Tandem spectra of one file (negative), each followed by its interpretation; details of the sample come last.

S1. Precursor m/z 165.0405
peak_list = [(75.0084,5,"C2H3O3- loss of C3H6O3"),(105.0192,100,"C3H5O4- loss of C2H4O2"),(106.0225,5),(127.8700,14),(129.0192,16,"C5H5O4- loss of 2 H2O"),(129.8668,6),(136.0403,31),(136.9324,24),(137.0433,4),(138.0556,4),(146.9751,11),(147.0292,11,"C5H7O5- loss of H2O"),(147.0446,6)]
-> The ion is C5H9O6-. Collision energy 35.

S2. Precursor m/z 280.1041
peak_list = [(116.0353,2),(160.0614,100,"C6H10NO4-"),(161.0648,5),(236.0774,6,"C8H14NO7- loss of C2H4O")]
-> C10H18NO8-; most likely C10H19NO8 as [M-H]-. No structure assigned. Collision energy 35.
Ranked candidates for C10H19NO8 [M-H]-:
  CC(O)C(NC(C=O)C(O)C(O)C(O)CO)C(=O)O (in silico): 11%
  not listed: 89%

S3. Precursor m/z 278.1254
peak_list = [(92.9279,4),(94.9249,4),(96.0817,4,"C6H10N-"),(116.0715,4),(149.0331,3),(158.0821,100,"C7H12NO3-"),(159.0855,5),(167.0209,12),(188.0923,3),(210.8422,16),(210.9500,3),(234.1345,5,"C10H20NO5- loss of CO2"),(240.9000,4),(242.8972,10)]
-> C11H20NO7-; most likely C11H21NO7 as [M-H]-. No structure assigned. Collision energy 35.
Ranked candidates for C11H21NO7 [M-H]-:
  CC(C)C(NC(C=O)C(O)C(O)C(O)CO)C(=O)O: 28%
  CC(C)C(NC1OC(CO)C(O)C(O)C1O)C(=O)O: 18%
  not listed: 54%

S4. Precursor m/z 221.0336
peak_list = [(148.9547,24),(185.0566,100,"C7H9N2O4- loss of HCl"),(186.0602,6)]
-> The ion is C7H10ClN2O4-. Collision energy 35.

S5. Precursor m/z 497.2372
peak_list = [(232.1089,17,"C12H14N3O2-"),(241.1191,3),(247.0831,2),(267.1460,2),(304.1046,3),(322.1157,2),(322.1512,2),(360.1672,5),(366.1414,12,"C15H20N5O6-"),(378.1777,15,"C17H24N5O5-"),(379.1808,2),(407.9214,2),(435.1992,100,"C19H27N6O6- loss of C2H6O2"),(436.2020,16),(453.2097,5,"C19H29N6O7- loss of C2H4O"),(461.2135,3),(479.2252,51,"C21H31N6O7- loss of H2O"),(480.2285,7)]
-> C21H33N6O8-; most likely C21H34N6O8 as [M-H]-. No structure assigned. Likely class: Polypeptides. Collision energy 35.

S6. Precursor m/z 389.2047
peak_list = [(256.1300,15,"C11H18N3O4-"),(301.1513,3),(345.1774,100,"C14H25N4O6- loss of C2H4O"),(346.1807,10)]
-> C16H29N4O7-; most likely C16H30N4O7 as [M-H]-. No structure assigned. Likely class: Carboxylic acids and derivatives. Collision energy 35.

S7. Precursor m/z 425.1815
peak_list = [(389.2035,100,"C16H29N4O7- loss of HCl"),(390.2068,13)]
-> C16H30ClN4O7-; most likely C16H30N4O7 as [M+Cl]-. No structure assigned. Another ion of the same compound would help confirm this. Collision energy 35.

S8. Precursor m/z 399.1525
peak_list = [(155.0822,3),(199.0720,100,"C8H11N2O4-"),(200.0757,5),(362.9849,3),(381.0612,7)]
-> The ion is C16H23N4O8-. Collision energy 35.

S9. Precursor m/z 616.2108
peak_list = [(290.0888,100,"C11H16NO8-"),(291.0924,5),(325.1148,5,"C12H21O10-"),(558.5956,2),(572.2197,2)]
-> C23H38NO18-; most likely C23H39NO18 as [M-H]-. No structure assigned. Collision energy 35.

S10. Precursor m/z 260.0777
peak_list = [(118.0661,6,"C8H8N-"),(136.0768,11,"C8H10NO-"),(154.0505,2),(155.9106,2),(162.0556,4),(169.9911,8),(180.0665,25,"C9H10NO3- loss of CH4O4"),(181.0503,3),(181.0697,2),(198.0770,40,"C9H12NO4- loss of CH2O3"),(199.0803,4),(206.0457,2),(216.0875,32,"C9H14NO5- loss of CO2"),(224.0562,15,"C10H10NO5- loss of 2 H2O"),(232.0067,4),(241.0462,6),(241.0827,4),(242.0668,100,"C10H12NO6- loss of H2O"),(243.0504,2),(243.0706,10)]
-> C10H14NO7-; most likely C10H15NO7 as [M-H]-. No structure assigned. Likely class: Carboxylic acids and derivatives. Collision energy 35.

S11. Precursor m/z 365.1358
peak_list = [(245.0931,100,"C13H13N2O3-"),(246.0966,9)]
-> C17H21N2O7-; most likely C17H22N2O7 as [M-H]-. No structure assigned. Collision energy 35.
Ranked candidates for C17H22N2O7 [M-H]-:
  Tryptophan 2-C-mannoside, NC(Cc1c(C2OC(CO)C(O)C(O)C2O)[nH]c2ccccc12)C(=O)O: 24%
  O=CC(NC(Cc1c[nH]c2ccccc12)C(=O)O)C(O)C(O)C(O)CO (in silico): 6%
  O=C(NCCc1c[nH]c2ccccc12)C(=O)C(O)C(O)C(O)C(O)CO (in silico): 4%
  not listed: 66%

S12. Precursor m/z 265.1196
peak_list = [(206.8542,2),(221.0929,100,"C11H13N2O3- loss of C2H4O"),(222.0966,10)]
-> C13H17N2O4-; most likely C13H18N2O4 as [M-H]-. No structure assigned. Collision energy 35.
Ranked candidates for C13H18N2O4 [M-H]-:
  H-Thr-Phe-OH, CC(O)C(N)C(=O)NC(Cc1ccccc1)C(=O)O: 45%
  not listed: 55%

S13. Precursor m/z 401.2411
peak_list = [(186.1614,3),(212.1406,13,"C10H18N3O2-"),(230.1511,100,"C10H20N3O3-"),(231.1550,8),(238.1199,5,"C11H16N3O3-"),(256.1304,2),(273.1933,3),(296.1981,3),(299.1725,16,"C13H23N4O4-"),(322.1773,9,"C16H24N3O4- loss of C2H9NO2"),(340.1877,80,"C16H26N3O5- loss of C2H7NO"),(341.1912,10),(358.1983,2),(383.2299,28,"C18H31N4O5- loss of H2O"),(384.2333,4)]
-> C18H33N4O6-; most likely C18H34N4O6 as [M-H]-. No structure assigned. Collision energy 35.
Ranked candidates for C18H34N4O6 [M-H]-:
  O=C(CCCCC(=O)NCCNC(=O)CCCCC(=O)NCCO)NCCO (in silico): 17%
  not listed: 83%

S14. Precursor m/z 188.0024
peak_list = [(79.9575,100),(80.9653,2),(100.9334,3),(108.0455,11,"C6H6NO- loss of SO3"),(125.0243,2),(143.9515,3),(144.9229,8),(144.9592,13,"C4HO4S- loss of C2H5N"),(159.8937,3),(169.9916,9,"C6H4NO3S- loss of H2O"),(171.9463,4)]
-> C6H6NO4S-; most likely C6H7NO4S as [M-H]-. No structure assigned. Collision energy 35.
Ranked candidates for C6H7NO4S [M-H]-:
  (3-aminophenyl) hydrogen sulfate, Nc1cccc(OS(=O)(=O)O)c1: 4%
  4-aminophenyl hydrogen sulfate, Nc1ccc(OS(=O)(=O)O)cc1: 4%
  2-Aminophenyl sulfate, Nc1ccccc1OS(=O)(=O)O: 4%
  not listed: 88%

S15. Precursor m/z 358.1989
peak_list = [(212.1405,13,"C10H18N3O2-"),(216.9095,2),(230.1510,100,"C10H20N3O3-"),(231.1549,9),(238.1198,4),(238.8913,3),(256.1303,4,"C11H18N3O4-"),(286.8770,3),(296.1981,3),(314.2083,3),(322.1771,11,"C16H24N3O4- loss of 2 H2O"),(340.1876,93,"C16H26N3O5- loss of H2O"),(341.1911,14)]
-> C16H28N3O6-; most likely C16H29N3O6 as [M-H]-. No structure assigned. Likely class: Carboxylic acids and derivatives. Collision energy 35.

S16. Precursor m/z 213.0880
peak_list = [(125.8728,14),(169.0979,100,"C8H13N2O2- loss of CO2"),(169.8990,2),(170.1013,6)]
-> C9H13N2O4-; most likely C9H14N2O4 as [M-H]-. No structure assigned. Collision energy 35.
Ranked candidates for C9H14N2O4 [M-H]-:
  Cairomycin A, CC(C)C1NC(=O)C(CC(=O)O)NC1=O: 36%
  3-(5-ethyl-3,6-dioxopiperazin-2-yl)propanoic acid, CCC1NC(=O)C(CCC(=O)O)NC1=O: 4%
  CC1NC(=O)C(CCCC(=O)O)NC1=O (in silico): 3%
  not listed: 57%

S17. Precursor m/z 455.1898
peak_list = [(180.0779,4),(181.0619,4,"C8H9N2O3-"),(198.0886,7,"C8H12N3O3-"),(216.0992,3),(229.1304,3),(237.0994,12,"C10H13N4O3-"),(255.1099,100,"C10H15N4O4-"),(256.0939,3),(256.1134,7),(269.1257,6,"C11H17N4O4-"),(273.1204,21,"C10H17N4O5-"),(281.1256,4,"C12H17N4O4-"),(283.1415,3),(312.1311,8,"C12H18N5O5-"),(326.0237,4),(326.1468,16,"C13H20N5O5-"),(327.1305,6,"C13H19N4O6-"),(344.1576,4,"C13H22N5O6-"),(380.1571,13,"C16H22N5O6- loss of C2H5NO2"),(410.0405,2),(411.1991,8,"C17H27N6O6- loss of CO2"),(437.1458,2),(437.1790,10,"C18H25N6O7- loss of H2O")]
-> C18H27N6O8-; most likely C18H28N6O8 as [M-H]-. No structure assigned. Collision energy 35.

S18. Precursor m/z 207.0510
peak_list = [(145.9304,6),(161.0454,100,"C6H9O5- loss of CH2O2"),(162.0484,4),(162.9826,2),(164.0712,3)]
-> The ion is C7H11O7-. Collision energy 35.

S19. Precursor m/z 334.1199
peak_list = [(199.0510,3),(203.0824,2),(244.9283,5),(245.1081,4,"C17H13N2- loss of C2H3NO3"),(246.0793,4),(247.0874,77,"C16H11N2O- loss of C3H5NO2"),(247.1239,6,"C17H15N2- loss of C2HNO3"),(248.0909,9),(259.0875,81,"C17H11N2O- loss of C2H5NO2"),(260.0909,14),(261.1032,15,"C17H13N2O- loss of C2H3NO2"),(262.1063,2),(272.1191,13,"C18H14N3- loss of CH2O3"),(273.1031,36,"C18H13N2O- loss of CH3NO2"),(274.1064,5),(287.0348,80),(288.0382,59),(289.0400,5),(289.1193,6),(290.1297,100,"C18H16N3O- loss of CO2"),(291.1136,7,"C18H15N2O2- loss of HNCO"),(291.1328,13),(316.1089,35,"C19H14N3O2- loss of H2O"),(317.0929,33,"C19H13N2O3- loss of NH3"),(317.1123,5),(318.0964,4)]
-> C19H16N3O3-; most likely C19H17N3O3 as [M-H]-. No structure assigned. Collision energy 35.

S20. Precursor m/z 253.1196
peak_list = [(94.0297,18,"C5H4NO-"),(124.0402,100,"C6H6NO2-"),(125.0434,4),(128.0715,11,"C6H10NO2-"),(223.1085,37,"C11H15N2O3- loss of CH2O"),(224.1120,3)]
-> C12H17N2O4-; most likely C12H18N2O4 as [M-H]-. No structure assigned. Collision energy 35.
Ranked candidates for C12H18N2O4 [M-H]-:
  pyrraline, NC(CCCCn1c(C=O)ccc1CO)C(=O)O: 23%
  Pyridosine, Cc1cc(=O)c(O)cn1CCCCC(N)C(=O)O: 6%
  NC(CCCC[n+]1cc([O-])cc(CO)c1)C(=O)O: 3%
  CCCCC(Nn1c(C=O)ccc1CO)C(=O)O: 3%
  not listed: 65%
